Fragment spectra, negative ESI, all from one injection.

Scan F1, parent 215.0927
strong (over 30%): 111.0819 [C7H11O-] 153.0925 [C9H13O2-] 171.1030 [C9H15O3-] 215.0927 [precursor]
medium (5 to 30%): 59.0133 [C2H3O2-] 127.1132 [C8H15O-] 137.0611 [C8H9O2-] 172.1064 197.0822 [C10H13O4-]
weak (up to 5%): 57.0340 73.0292 95.0503 97.0296 [C5H5O2-] 109.0662 112.0853 123.0456 135.0820 154.0958
Ion formula C10H15O5-; adduct and structure open.

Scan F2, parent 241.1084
strong (over 30%): 197.1186 [C11H17O3-] 241.1083 [precursor]
medium (5 to 30%): 57.0340 [C3H5O-] 59.0132 [C2H3O2-] 97.0660 [C6H9O-] 109.0662 [C7H9O-] 137.0975 [C9H13O-] 153.1288 [C10H17O-] 179.1081 [C11H15O2-] 198.1220
weak (up to 5%): 121.0663 [C8H9O-] 139.0768 [C8H11O2-] 197.0354
Ion C12H17O5-, likely [M-H]- of C12H18O5; structure open.

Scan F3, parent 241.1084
strong (over 30%): 197.1186 [C11H17O3-]
medium (5 to 30%): 57.0340 [C3H5O-] 137.0975 [C9H13O-] 153.1288 [C10H17O-] 179.1081 [C11H15O2-] 198.1221 241.1082 [precursor]
weak (up to 5%): 59.0133 66.0307 69.0342
Ion C12H17O5-, likely [M-H]- of C12H18O5; structure open.

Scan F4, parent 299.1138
strong (over 30%): 299.1138 [precursor]
medium (5 to 30%): 99.0089 [C4H3O3-] 115.0405 [C5H7O3-] 193.1234 [C12H17O2-] 281.1034 [C14H17O6-]
weak (up to 5%): 59.0132 [C2H3O2-] 66.0314 71.0497 [C4H7O-] 111.0818 [C7H11O-] 137.0974 [C9H13O-] 151.1130 [C10H15O-] 155.0719 [C8H11O3-] 181.0875 [C10H13O3-] 237.1130 [C13H17O4-] 255.1239 [C13H19O5-]
Ion C14H19O7-, likely [M-H]- of C14H20O7; structure open.
Ranked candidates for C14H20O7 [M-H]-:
O=C(O)CCC(=O)CCC1C(=O)CC(O)C1CCC(=O)O: 31%
other: 69%

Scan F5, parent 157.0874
strong (over 30%): 95.0503 [C6H7O-] 127.0768 [C7H11O2-] 157.0873 [precursor]
medium (5 to 30%): 57.0340 [C3H5O-] 59.0133 [C2H3O2-] 66.0310 69.0342 [C4H5O-] 71.0135 [C3H3O2-] 79.0550 [C6H7-] 85.0293 [C4H5O2-] 97.0660 [C6H9O-] 113.0612 [C6H9O2-] 139.0769 [C8H11O2-]
Ion formula C8H13O3-; adduct and structure open.
